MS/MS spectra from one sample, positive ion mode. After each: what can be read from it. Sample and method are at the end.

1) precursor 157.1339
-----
mz 157.134 abund 999 precursor
mz 100.113 abund 259 C6H14N+ loss of C2H3NO
mz 114.128 abund 175 C7H16N+ loss of HNCO
mz 86.097 abund 150 C5H12N+ loss of C3H5NO
mz 139.069 abund 106
mz 139.123 abund 70 C8H15N2+ loss of H2O
mz 140.108 abund 62 C8H14NO+ loss of NH3
mz 112.076 abund 28 C6H10NO+ loss of C2H7N
mz 141.048 abund 27
mz 139.086 abund 20
mz 98.097 abund 17 C6H12N+ loss of C2H5NO
mz 113.108 abund 15 C6H13N2+ loss of C2H4O
mz 84.082 abund 14 C5H10N+ loss of C3H7NO
mz 97.076 abund 14 C5H9N2+ loss of C3H8O
mz 111.092 abund 12 C6H11N2+ loss of C2H6O
mz 140.118 abund 11
mz 83.061 abund 11 C4H7N2+ loss of C4H10O
mz 112.059 abund 11
mz 98.061 abund 10
mz 99.081 abund 9
mz 87.092 abund 9
mz 112.087 abund 9
mz 112.113 abund 8
mz 114.038 abund 8
-----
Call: C8H17N2O+; most likely C8H16N2O as [M+H]+. No structure assigned. It comes off at 19 s.

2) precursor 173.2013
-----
mz 100.113 abund 999 C6H14N+ loss of C4H11N
mz 128.144 abund 585 C8H18N+ loss of C2H7N
mz 155.118 abund 60
mz 173.201 abund 39 precursor
-----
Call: C10H25N2+; most likely C10H24N2 as [M+H]+. No structure assigned. Likely class: Organonitrogen compounds. It comes off at 21 s.
Ranked candidates for C10H24N2 [M+H]+: 1-N,1-N,3-N-triethylbutane-1,3-diamine, CCNC(C)CCN(CC)CC (13%); not listed (87%)

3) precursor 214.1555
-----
mz 214.155 abund 999 precursor
mz 196.145 abund 456 C10H18N3O+ loss of H2O
mz 197.129 abund 300 C10H17N2O2+ loss of NH3
mz 100.113 abund 208 C6H14N+
mz 179.118 abund 132 C10H15N2O+ loss of H2O + NH3
mz 127.088 abund 104 C6H11N2O+ loss of C4H9NO
mz 169.133 abund 101
mz 155.118 abund 93 C8H15N2O+ loss of C2H5NO
mz 151.123 abund 85 C9H15N2+ loss of CH5NO2
mz 141.102 abund 79 C7H13N2O+ loss of C3H7NO
mz 169.170 abund 78
mz 98.097 abund 75 C6H12N+
mz 169.098 abund 65 C8H13N2O2+ loss of C2H7N
mz 137.108 abund 58 C8H13N2+ loss of C2H7NO2
mz 142.123 abund 58 C8H16NO+ loss of C2H4N2O
mz 100.076 abund 56 C5H10NO+
mz 124.076 abund 55 C7H10NO+ loss of C3H10N2O
mz 152.107 abund 51 C9H14NO+ loss of CH6N2O
mz 112.076 abund 50 C6H10NO+
mz 96.081 abund 47 C6H10N+
mz 173.082 abund 45
mz 113.108 abund 45 C6H13N2+
mz 141.139 abund 45 C8H17N2+ loss of C2H3NO2
mz 123.092 abund 44 C7H11N2+ loss of C3H9NO2
mz 110.097 abund 44 C7H12N+
mz 142.086 abund 43 C7H12NO2+ loss of C3H8N2
mz 111.092 abund 43 C6H11N2+
mz 86.061 abund 43 C4H8NO+
mz 125.108 abund 41 C7H13N2+ loss of C3H7NO2
mz 99.092 abund 40 C5H11N2+
mz 84.081 abund 39 C5H10N+
mz 156.102 abund 35 C8H14NO2+ loss of C2H6N2
mz 126.128 abund 34 C8H16N+ loss of C2H4N2O2
mz 114.092 abund 33 C6H12NO+
mz 139.087 abund 33 C7H11N2O+ loss of C3H9NO
mz 97.076 abund 33 C5H9N2+
-----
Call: Ion formula C10H20N3O2+; adduct and structure open. It comes off at 21 s.

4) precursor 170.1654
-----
mz 170.165 abund 999 precursor
mz 153.139 abund 673 C9H17N2+ loss of NH3
mz 125.108 abund 202 C7H13N2+ loss of C2H7N
mz 98.097 abund 119 C6H12N+ loss of C3H8N2
mz 111.092 abund 112 C6H11N2+ loss of C3H9N
mz 124.087 abund 86
mz 153.103 abund 65
mz 83.061 abund 45 C4H7N2+ loss of C5H13N
mz 99.092 abund 44 C5H11N2+ loss of C4H9N
mz 97.077 abund 43 C5H9N2+ loss of C4H11N
mz 142.134 abund 40 C7H16N3+ loss of C2H4
mz 112.076 abund 39
mz 125.071 abund 38
mz 152.118 abund 33
mz 111.056 abund 28
mz 84.081 abund 28 C5H10N+ loss of C4H10N2
mz 98.072 abund 25 C4H8N3+ loss of C5H12
mz 85.077 abund 24 C4H9N2+ loss of C5H11N
mz 113.108 abund 20 C6H13N2+ loss of C3H7N
-----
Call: Level 3: related to the [M+H]+ ion of a known compound, CC=CC(=O)NCCCCCN, with +HN -O (-0.9840 Da). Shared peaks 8, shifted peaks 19. Formula C9H19N3, [M+H]+. Suggests O replaced by NH (such as acid to amide). The scaffold is a hypothesis. It comes off at 26 s.

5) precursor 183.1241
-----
mz 125.071 abund 999 C6H9N2O+ loss of C2H6N2
mz 124.087 abund 597 C6H10N3+ loss of C2H5NO
mz 142.098 abund 364 C6H12N3O+ loss of C2H3N
mz 183.125 abund 349 precursor
mz 101.072 abund 337 C4H9N2O+ loss of C4H6N2
mz 84.045 abund 261 C4H6NO+ loss of C4H9N3
mz 118.968 abund 171
mz 156.139 abund 82
mz 113.964 abund 67
mz 141.984 abund 55
mz 138.103 abund 36
mz 100.957 abund 33
-----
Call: Best ion formula, uncertain: C8H15N4O+. Another ion of the same compound would help confirm this. It comes off at 41 s.

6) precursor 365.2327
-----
mz 233.118 abund 999 C14H17O3+
mz 149.060 abund 501 C9H9O2+
mz 215.107 abund 424
mz 173.096 abund 403 C12H13O+
mz 187.112 abund 374 C13H15O+
mz 137.060 abund 295 C8H9O2+
mz 121.065 abund 293 C8H9O+
mz 145.101 abund 281 C11H13+
mz 95.050 abund 246 C6H7O+
mz 123.044 abund 212 C7H7O2+
mz 181.086 abund 211 C10H13O3+
mz 205.123 abund 204 C13H17O2+
mz 109.065 abund 193 C7H9O+
mz 315.196 abund 186
mz 81.071 abund 170 C6H9+
mz 125.060 abund 157 C7H9O2+
mz 169.101 abund 134 C13H13+
mz 131.086 abund 130 C10H11+
mz 159.117 abund 112 C12H15+
mz 111.081 abund 104 C7H11O+
mz 155.086 abund 102 C12H11+
mz 265.144 abund 101 C15H21O4+
mz 191.107 abund 99 C12H15O2+
mz 79.055 abund 99 C6H7+
mz 143.086 abund 98 C11H11+
mz 231.138 abund 95 C15H19O2+
mz 197.096 abund 84 C14H13O+
mz 117.070 abund 78 C9H9+
mz 107.050 abund 77 C7H7O+
mz 163.076 abund 74 C10H11O2+
mz 163.112 abund 71 C11H15O+
mz 171.081 abund 70 C12H11O+
mz 129.070 abund 70 C10H9+
mz 97.065 abund 70 C6H9O+
mz 105.070 abund 67 C8H9+
mz 133.065 abund 67 C9H9O+
-----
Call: Ion formula C21H33O5+; adduct and structure open. It comes off at 49 s.

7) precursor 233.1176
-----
mz 149.060 abund 999 C9H9O2+ loss of C5H8O
mz 137.060 abund 800 C8H9O2+ loss of C6H8O
mz 95.050 abund 749 C6H7O+
mz 233.118 abund 728 precursor
mz 109.065 abund 668 C7H9O+
mz 125.060 abund 605 C7H9O2+
mz 81.071 abund 588 C6H9+
mz 173.096 abund 536 C12H13O+ loss of C2H4O2
mz 123.044 abund 512 C7H7O2+
mz 215.107 abund 466 C14H15O2+ loss of H2O
mz 187.112 abund 429 C13H15O+ loss of CH2O2
mz 121.065 abund 404 C8H9O+
mz 79.055 abund 382 C6H7+
mz 107.050 abund 315 C7H7O+
mz 145.101 abund 309 C11H13+ loss of C3H4O3
mz 169.101 abund 227 C13H13+ loss of CH2O2 + H2O
mz 97.065 abund 204 C6H9O+
mz 155.086 abund 170 C12H11+ loss of C2H6O3
mz 159.117 abund 164 C12H15+ loss of C2H2O3
mz 93.071 abund 162 C7H9+
mz 197.096 abund 159 C14H13O+ loss of 2 H2O
mz 131.086 abund 138 C10H11+
mz 191.107 abund 133 C12H15O2+ loss of C2H2O
mz 91.055 abund 132 C7H7+
mz 105.070 abund 120 C8H9+
mz 145.065 abund 112 C10H9O+ loss of C4H8O2
mz 117.070 abund 112 C9H9+
mz 143.086 abund 97 C11H11+ loss of C3H6O3
mz 171.081 abund 92 C12H11O+ loss of C2H6O2
mz 131.049 abund 88 C9H7O+
mz 133.065 abund 87 C9H9O+
mz 141.070 abund 84 C11H9+ loss of C3H8O3
mz 95.086 abund 81 C7H11+
mz 129.070 abund 81 C10H9+
mz 81.034 abund 79 C5H5O+
mz 205.121 abund 68
-----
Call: Ion formula C14H17O3+; adduct and structure open. Co-elutes with scan 6, which gives this ion as a fragment: possibly formed in the source. It comes off at 49 s.

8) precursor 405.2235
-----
mz 373.199 abund 999 C17H29N2O7+ loss of CH4O
mz 405.224 abund 964 precursor
mz 387.215 abund 167 C18H31N2O7+ loss of H2O
mz 287.125 abund 135 C12H19N2O6+
mz 355.188 abund 88 C17H27N2O6+ loss of CH6O2
mz 207.100 abund 57
mz 337.179 abund 55
mz 293.138 abund 35
-----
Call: Formula only (level 4): C18H32N2O8, [M+H]+. It comes off at 50 s.

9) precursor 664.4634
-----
mz 89.060 abund 999 C4H9O2+
mz 133.086 abund 685 C6H13O3+
mz 277.216 abund 437 C18H29O2+
mz 233.190 abund 299 C16H25O+
mz 121.065 abund 232 C8H9O+
mz 87.045 abund 214 C4H7O2+
mz 177.113 abund 188 C8H17O4+
mz 147.081 abund 145 C10H11O+
mz 165.091 abund 124 C10H13O2+
mz 647.437 abund 110
mz 131.071 abund 93 C6H11O3+
mz 321.243 abund 87
mz 664.465 abund 76 precursor
mz 149.096 abund 55 C10H13O+
mz 191.107 abund 46 C12H15O2+
mz 175.096 abund 46 C8H15O4+
mz 259.206 abund 44
mz 209.117 abund 44 C12H17O3+
mz 221.139 abund 40 C10H21O5+
mz 535.311 abund 34
mz 135.081 abund 33
mz 303.232 abund 32
mz 235.133 abund 32
-----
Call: C34H66NO11+; most likely C34H62O11 as [M+NH4]+. No structure assigned. It comes off at 53 s.
Ranked candidates for C34H62O11 [M+NH4]+: Oxtoxynol-10, CC(C)(C)CC(C)(C)c1ccc(OCCOCCOCCOCCOCCOCCOCCOCCOCCOCCO)cc1 (48%); CCCCCCCCc1ccc(OCCOCCOCCOCCOCCOCCOCCOCCOCCOCCO)cc1 (10%); not listed (42%)

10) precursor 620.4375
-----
mz 89.060 abund 999 C4H9O2+
mz 133.086 abund 740 C6H13O3+
mz 277.216 abund 475
mz 233.190 abund 319 C16H25O+
mz 121.065 abund 303 C8H9O+
mz 177.113 abund 208 C8H17O4+
mz 165.091 abund 206 C10H13O2+
mz 603.410 abund 193
mz 87.045 abund 188 C4H7O2+
mz 147.081 abund 142 C10H11O+
mz 321.243 abund 103 C20H33O3+
mz 620.430 abund 99
mz 149.097 abund 75 C10H13O+
mz 491.283 abund 70
mz 131.071 abund 69 C6H11O3+
mz 209.117 abund 67 C12H17O3+
mz 221.139 abund 51 C10H21O5+
mz 211.133 abund 41 C12H19O3+
mz 191.107 abund 41 C12H15O2+
mz 235.133 abund 39
mz 163.112 abund 39
mz 117.091 abund 38
-----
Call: C32H62NO10+; most likely C32H58O10 as [M+NH4]+. No structure assigned. It comes off at 54 s.
Ranked candidates for C32H58O10 [M+NH4]+: Igepal CA, CC(C)(C)CC(C)(C)c1ccc(OCCOCCOCCOCCOCCOCCOCCOCCOCCO)cc1 (48%); CCCCCCCCc1ccc(OCCOCCOCCOCCOCCOCCOCCOCCOCCO)cc1 (10%); not listed (42%)

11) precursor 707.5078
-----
mz 707.508 abund 999 precursor
mz 337.236 abund 242 C18H34NaO4+
mz 393.262 abund 166
mz 93.071 abund 25 C7H9+
mz 109.102 abund 20 C8H13+
mz 373.784 abund 17
mz 200.002 abund 15
-----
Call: C39H72NaO9+; most likely C39H72O9 as [M+Na]+. No structure assigned. It comes off at 59 s.

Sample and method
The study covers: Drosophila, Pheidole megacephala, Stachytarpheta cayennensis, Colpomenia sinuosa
Acquired on: Q Exactive
Preparation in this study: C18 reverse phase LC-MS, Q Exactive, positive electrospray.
Sample metadata: latitude and longitude as deposited: 21.59 N, 157.96 W; method: C18 reverse phase, positive mode, Q Exactive; extract: methanol-water (7:3)
Dataset: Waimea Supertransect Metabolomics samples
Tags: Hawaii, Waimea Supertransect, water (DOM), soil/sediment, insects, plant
